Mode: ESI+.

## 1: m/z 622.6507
254.2848 2 C17H36N+
268.2990 11 C18H38N+
286.3100 2 C18H40NO+
311.2985 1
323.2990 1
338.3506 1
354.3714 4 C23H48NO+
604.6338 18 C41H82NO+ loss of H2O
605.6109 5
622.6456 100 C41H84NO2+ (precursor)
Call: Likely formula C41H83NO2 ([M+H]+, ion C41H84NO2+). Class: Fatty Acyls. Elutes at 9.2 min.
Possible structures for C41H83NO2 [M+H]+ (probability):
CCCCCCCCCCCCCCCCCCCCCCC(=O)NC(C)C(O)CCCCCCCCCCCCCCC (in silico), p=0.19
other, p=0.81

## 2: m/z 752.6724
453.3923 27 C28H53O4+
467.4071 3 C29H55O4+
479.4081 27 C30H55O4+
481.4250 5 C30H57O4+
493.4236 10 C31H57O4+
507.4383 7 C32H59O4+
535.4709 6 C34H63O4+
563.5023 7 C36H67O4+
577.5169 24 C37H69O4+
752.6744 100 C46H90NO6+ (precursor)
Call: [M+NH4]+ of TG 43:1, C46H86O6 (rule-based lipid annotation). Elutes at 9.7 min.

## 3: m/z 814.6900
493.4221 7 C31H57O4+
517.4238 8 C33H57O4+
519.4395 12 C33H59O4+
521.4551 14 C33H61O4+
543.4413 5 C35H59O4+
569.4572 5 C37H61O4+
597.4857 10 C39H65O4+
599.5026 5 C39H67O4+
797.6633 13 C51H89O6+ loss of NH3
814.6882 100 C51H92NO6+ (precursor)
Call: triacylglycerol; TG 48:5; C51H88O6; [M+NH4]+. Only the total of carbons and double bonds is known. Elutes at 9.5 min.

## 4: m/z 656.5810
183.1757 2
309.0474 1
383.3159 18 C23H43O4+
411.3433 23 C25H47O4+
439.3750 46 C27H51O4+
467.4069 13 C29H55O4+
495.4402 14 C31H59O4+
523.4747 6 C36H61NO+•
621.5642 1
656.5794 100 C39H78NO6+ (precursor)
Call: [M+NH4]+ of TG 36:0, C39H74O6 (rule-based lipid annotation). Elutes at 8.7 min.

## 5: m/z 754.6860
88.1119 32
184.0732 5
467.4086 10 C29H55O4+
481.3831 14
495.4393 27 C31H59O4+
523.4707 100 C33H63O4+
551.5004 99 C35H67O4+
672.6237 6
719.6030 9
737.6080 6
Call: The ion is C46H92NO6+. Elutes at 9.2 min.

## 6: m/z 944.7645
337.2713 1 C21H37O3+
597.4841 5 C39H65O4+
599.5021 21 C39H67O4+
623.4977 4 C41H67O4+
625.5092 3 C40H67NO4+•
645.4816 1
647.5006 11 C43H67O4+
649.5134 4 C43H69O4+
927.7412 9 C61H99O6+ loss of NH3
944.7650 100 C61H102NO6+ (precursor)
Call: Lipid: TG 58:10 (C61H98O6, [M+NH4]+). Elutes at 9.9 min.

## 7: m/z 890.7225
571.4711 11 C37H63O4+
575.4977 10
577.5180 35 C37H69O4+
591.4965 100 C37H67O5+
593.5106 10 C37H69O5+
595.4696 5 C39H63O4+
603.5334 35 C39H71O4+
617.5125 51 C39H69O5+
619.5092 5 C42H67O3+
873.7502 26
Call: Tentative composition C57H96NO6+. Elutes at 9.6 min.

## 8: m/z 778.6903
479.4079 16 C30H55O4+
481.4245 22 C30H57O4+
505.4233 8 C32H57O4+
507.4384 6 C32H59O4+
519.4380 17 C33H59O4+
561.4866 17 C36H65O4+
575.4952 7
603.5329 7 C39H71O4+
743.6116 7
778.6891 100 C48H92NO6+ (precursor)
Call: Level 3: TG 45:2 | C48H88O6 | [M+NH4]+. Elutes at 9.7 min.

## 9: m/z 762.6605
463.3767 16 C29H51O4+
465.3938 29 C29H53O4+
491.4087 13 C31H55O4+
517.4247 9 C33H57O4+
545.4569 13 C35H61O4+
573.4853 11 C37H65O4+
601.5175 15 C39H69O4+
680.6207 14 C42H82NO5+ loss of C5H6O
745.6341 7 C47H85O6+ loss of NH3
762.6569 100 C47H88NO6+ (precursor)
Call: The ion is C47H88NO6+. Elutes at 9.3 min.

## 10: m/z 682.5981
383.3133 26 C23H43O4+
385.3453 8
409.3306 35 C25H45O4+
437.3582 2
523.4735 2 C33H63O4+
549.4882 2 C35H65O4+
577.5167 34 C37H69O4+
664.6541 5
665.4589 4
682.5989 100 C41H80NO6+ (precursor)
Call: Lipid: TG 38:1 (C41H76O6, [M+NH4]+). Elutes at 8.9 min.

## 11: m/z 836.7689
88.1122 29
523.4707 12 C33H63O4+
549.4844 47 C35H65O4+
551.5003 30 C35H67O4+
563.4645 9
575.4988 26
577.5159 100 C37H69O4+
591.4948 3
605.5482 8 C39H73O4+
819.7006 11
Call: The ion is C52H102NO6+. Elutes at 9.8 min.

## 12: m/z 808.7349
88.1125 12 C5H14N+
184.0718 38 C9H12O4+•
521.4473 7
523.4690 100 C33H63O4+
549.4852 27 C35H65O4+
551.4981 17
577.5150 87 C37H69O4+
625.5151 17
749.5087 30
791.6754 10
Call: Precursor ion composition C50H98NO6+; no structure assigned. Elutes at 9.6 min.

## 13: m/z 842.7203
543.4397 20 C35H59O4+
545.4539 68 C35H61O4+
547.4694 67 C35H63O4+
571.4701 35 C37H63O4+
573.4866 16 C37H65O4+
597.4852 65 C39H65O4+
599.5009 32 C39H67O4+
807.6846 15 C53H91O5+ loss of H2O + NH3
825.6943 69 C53H93O6+ loss of NH3
842.7197 100 C53H96NO6+ (precursor)
Call: Lipid: TG 50:5 (C53H92O6, [M+NH4]+). Sum composition; the individual chains are not resolved. Elutes at 9.8 min.

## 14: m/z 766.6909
467.4072 100 C29H55O4+
493.4233 89 C31H57O4+
495.4390 50 C31H59O4+
521.4543 97 C33H61O4+
523.4712 22 C33H63O4+
549.4854 97 C35H65O4+
577.5168 68 C37H69O4+
749.6638 8 C47H89O6+ loss of NH3
764.2444 5
766.6889 80 C47H92NO6+ (precursor)
Call: Lipid: TG 44:1 (C47H88O6, [M+NH4]+). Only the total of carbons and double bonds is known. Elutes at 9.8 min.

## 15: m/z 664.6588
264.2664 5 C18H34N+
266.2816 4
278.2830 34 C19H36N+
296.2928 6 C19H38NO+
616.6376 4
628.6353 13 C43H82NO+ loss of 2 H2O
646.6465 100 C43H84NO2+ loss of H2O
664.6586 30 C43H86NO3+ (precursor)
Call: Likely formula C43H85NO3 ([M+H]+, ion C43H86NO3+). Elutes at 9.1 min.

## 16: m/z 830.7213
533.4555 12 C34H61O4+
535.4711 16 C34H63O4+
549.4835 6 C35H65O4+
559.4693 9 C36H63O4+
561.4826 5 C36H65O4+
571.4697 10 C37H63O4+
573.4861 11 C37H65O4+
585.4880 6 C38H65O4+
813.6929 11 C52H93O6+ loss of NH3
830.7207 100 C52H96NO6+ (precursor)
Call: [M+NH4]+ of TG 49:4, C52H92O6 (rule-based lipid annotation). Elutes at 9.9 min.

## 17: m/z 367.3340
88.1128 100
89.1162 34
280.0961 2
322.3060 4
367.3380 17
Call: Unassigned. Elutes at 9.3 min.

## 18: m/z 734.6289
435.3462 11 C27H47O4+
437.3578 17
439.3800 8 C27H51O4+
461.3658 3
489.3967 4
517.4210 4 C33H57O4+
573.4860 4 C37H65O4+
601.5192 14 C39H69O4+
717.6089 5
734.6263 100 C45H84NO6+ (precursor)
Call: [M+NH4]+ of TG 42:3, C45H80O6 (rule-based lipid annotation). Only the total of carbons and double bonds is known. Elutes at 9.0 min.

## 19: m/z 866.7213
285.2307 6
545.4552 10 C35H61O4+
547.4702 42 C35H63O4+
569.4553 13 C37H61O4+
571.4705 9 C37H63O4+
573.4864 8 C37H65O4+
599.5016 9 C39H67O4+
621.4862 14 C41H65O4+
849.6946 21 C55H93O6+ loss of NH3
866.7183 100 C55H96NO6+ (precursor)
Call: Level 3: TG 52:7 | C55H92O6 | [M+NH4]+. Only the total of carbons and double bonds is known. Elutes at 9.7 min.

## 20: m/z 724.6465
425.3596 13 C26H49O4+
451.3781 16 C28H51O4+
453.3943 4 C28H53O4+
465.3970 4
479.4159 5
549.4871 5 C35H65O4+
563.5032 3 C36H67O4+
577.5199 10 C37H69O4+
664.4580 5
724.6429 100 C44H86NO6+ (precursor)
Call: triacylglycerol; TG 41:1; C44H82O6; [M+NH4]+. Elutes at 9.4 min.

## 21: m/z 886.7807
573.4861 3
575.5010 100 C37H67O4+
577.5164 24 C37H69O4+
589.4796 3
599.5010 3
601.5180 7 C39H69O4+
603.5304 6 C39H71O4+
613.4805 8
851.7062 4
869.7221 37
Call: Level 3: TG 53:4 | C56H100O6 | [M+NH4]+. Elutes at 9.8 min.

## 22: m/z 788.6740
489.3931 9 C31H53O4+
491.4079 19 C31H55O4+
493.4236 21 C31H57O4+
517.4240 10 C33H57O4+
519.4390 5 C33H59O4+
571.4700 12 C37H63O4+
573.4858 6 C37H65O4+
599.5027 14 C39H67O4+
771.6467 12 C49H87O6+ loss of NH3
788.6708 100 C49H90NO6+ (precursor)
Call: [M+NH4]+ of TG 46:4, C49H86O6 (rule-based lipid annotation). Elutes at 9.4 min.

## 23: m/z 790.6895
491.4083 38 C31H55O4+
493.4236 61 C31H57O4+
495.4390 36 C31H59O4+
517.4236 36 C33H57O4+
519.4394 35 C33H59O4+
545.4552 44 C35H61O4+
573.4860 48 C37H65O4+
575.5016 29 C37H67O4+
601.5175 28 C39H69O4+
790.6891 100 C49H92NO6+ (precursor)
Call: Lipid: TG 46:3 (C49H88O6, [M+NH4]+). Elutes at 9.7 min.

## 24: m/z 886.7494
575.5040 2 C37H67O4+
587.4659 15 C37H63O5+
589.4798 31 C37H65O5+
591.4928 9 C37H67O5+
599.5006 19 C39H67O4+
601.5159 10 C39H69O4+
613.4811 3 C39H65O5+
851.7136 1 C55H95O6+ loss of H2O + NH3
869.7147 13
886.7469 100 C55H100NO7+ (precursor)
Call: Tentative composition C55H100NO7+. Elutes at 9.2 min.

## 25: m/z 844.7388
545.4528 48 C35H61O4+
547.4681 100 C35H63O4+
549.4861 40 C35H65O4+
571.4697 19 C37H63O4+
573.4837 57 C37H65O4+
599.4989 87 C39H67O4+
601.5128 33
809.6985 18 C53H93O5+ loss of H2O + NH3
827.7070 90 C53H95O6+ loss of NH3
844.7335 82 C53H98NO6+ (precursor)
Call: triacylglycerol; TG 50:4; C53H94O6; [M+NH4]+. Elutes at 10.0 min.

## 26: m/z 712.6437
183.1733 1
411.3438 5 C25H47O4+
439.3774 61 C27H51O4+
467.4085 43 C29H55O4+
495.4403 61 C31H59O4+
523.4715 29 C33H63O4+
551.5004 11 C35H67O4+
712.6429 100 C43H86NO6+ (precursor)
Call: triacylglycerol; TG 40:0; C43H82O6; [M+NH4]+. Only the total of carbons and double bonds is known. Elutes at 9.5 min.

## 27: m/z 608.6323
240.2660 1
254.2787 1
268.2994 20 C18H38N+
286.3114 3 C18H40NO+
340.3593 8
590.6201 28 C40H80NO+ loss of H2O
591.5931 1
591.6295 1
608.6337 100 C40H82NO2+ (precursor)
Call: Likely formula C40H81NO2 ([M+H]+, ion C40H82NO2+). Class: Fatty Acyls. Elutes at 9.0 min.
Possible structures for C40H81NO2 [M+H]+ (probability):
N-[(2S,3R)-3-hydroxyoctadecan-2-yl]docosanamide, CCCCCCCCCCCCCCCCCCCCCC(=O)NC(C)C(O)CCCCCCCCCCCCCCC, p=0.30
CCCCCCCCCCCCCCCCCCCCCC(=O)NC(CO)CCCCCCCCCCCCCCCC (in silico), p=0.05
other, p=0.65

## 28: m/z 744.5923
184.0741 55
197.0803 53 C10H13O4+
251.1278 14 C14H19O4+
308.3059 13
310.3092 27 C20H40NO+
339.2923 16 C24H37N+•
603.5264 100
727.4936 12
727.5545 50
742.2045 12
Call: Level 3: PC O-34:2 | C42H82NO7P | [M+H]+. Elutes at 8.9 min.

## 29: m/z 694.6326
264.2685 2
339.2879 8 C21H39O3+
395.3496 10 C25H47O3+
407.2571 2
579.5334 100 C37H71O4+
632.6318 8 C42H82NO2+ loss of CH2O3
659.5995 19 C43H79O4+ loss of H2O + NH3
676.6553 2
677.5166 2
677.6107 2
Call: Likely formula C43H80O5 ([M+NH4]+, ion C43H84NO5+). Elutes at 9.0 min.

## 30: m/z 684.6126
183.1727 2
411.3451 22 C25H47O4+
439.3782 42 C27H51O4+
467.4084 68 C29H55O4+
495.4402 22 C31H59O4+
523.4694 5 C33H63O4+
684.6132 100 C41H82NO6+ (precursor)
Call: Lipid: TG 38:0 (C41H78O6, [M+NH4]+). Elutes at 9.1 min.

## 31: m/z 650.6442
252.2677 8 C17H34N+
264.2675 42 C18H34N+
282.2781 13 C18H36NO+
368.3881 3
602.6228 7 C41H80NO+ loss of CH4O2
614.6224 25 C42H80NO+ loss of 2 H2O
632.6315 100 C42H82NO2+ loss of H2O
650.6426 27 C42H84NO3+ (precursor)
Call: ceramide; Cer 18:1;O2/24:0; C42H83NO3; [M+H]+. Elutes at 8.9 min.

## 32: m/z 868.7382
569.4535 18 C37H61O4+
571.4675 60 C37H63O4+
573.4830 64 C37H65O4+
595.4691 17 C39H63O4+
597.4831 56 C39H65O4+
599.4989 33 C39H67O4+
601.5156 10 C39H69O4+
833.6984 12 C55H93O5+ loss of H2O + NH3
851.7067 70 C55H95O6+ loss of NH3
868.7333 100 C55H98NO6+ (precursor)
Call: Level 3: TG 52:6 | C55H94O6 | [M+NH4]+. Elutes at 9.8 min.

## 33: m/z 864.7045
519.4382 23 C33H59O4+
545.4537 24 C35H61O4+
551.4999 10 C35H67O4+
565.4802 100 C35H65O5+
569.4528 10 C37H61O4+
577.5166 52 C37H69O4+
591.4957 76 C37H67O5+
597.4850 10 C39H65O4+
619.5245 10 C39H71O5+
847.7098 28
Call: Tentative composition C55H94NO6+. Elutes at 9.5 min.

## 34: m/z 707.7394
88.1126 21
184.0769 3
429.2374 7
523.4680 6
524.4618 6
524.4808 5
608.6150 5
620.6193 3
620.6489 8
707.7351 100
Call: No annotation. Elutes at 8.9 min.

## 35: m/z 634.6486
266.2836 23 C18H36N+
268.2990 1
284.2943 5 C18H38NO+
368.3874 9 C24H50NO+
616.6378 34 C42H82NO+ loss of H2O
632.6258 1
634.6482 100 C42H84NO2+ (precursor)
Call: The ion is C42H84NO2+. Elutes at 9.0 min.

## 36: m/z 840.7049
543.4392 13 C35H59O4+
545.4550 30 C35H61O4+
547.4695 5 C35H63O4+
569.4535 6 C37H61O4+
571.4692 4 C37H63O4+
573.4861 3 C37H65O4+
595.4703 11 C39H63O4+
597.4862 10 C39H65O4+
823.6780 19 C53H91O6+ loss of NH3
840.7025 100 C53H94NO6+ (precursor)
Call: triacylglycerol; TG 50:6; C53H90O6; [M+NH4]+. Elutes at 9.6 min.

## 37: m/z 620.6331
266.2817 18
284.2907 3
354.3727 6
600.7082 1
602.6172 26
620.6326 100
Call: Unknown. Elutes at 8.9 min.

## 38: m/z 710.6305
411.3459 44 C25H47O4+
437.3604 54 C27H49O4+
439.3767 3 C27H51O4+
465.3924 7 C29H53O4+
493.4229 7 C31H57O4+
521.4576 4 C33H61O4+
523.4730 2 C33H63O4+
549.4852 5 C35H65O4+
577.5168 52 C37H69O4+
710.6264 100 C43H84NO6+ (precursor)
Call: Level 3: TG 40:1 | C43H80O6 | [M+NH4]+. Elutes at 9.2 min.

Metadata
Sample origin: Homo sapiens
Material: serum
Time: 12 months
Treatment: subcutaneous leptin
Method: positive mode QTOF
Clinical group: fatty liver disease (NAFLD)
Dataset: Metabolomics Workbench ST000677 - GNPS - Nonalcoholic steatohepatitis (NASH) changes with S.Q. Leptin administrations
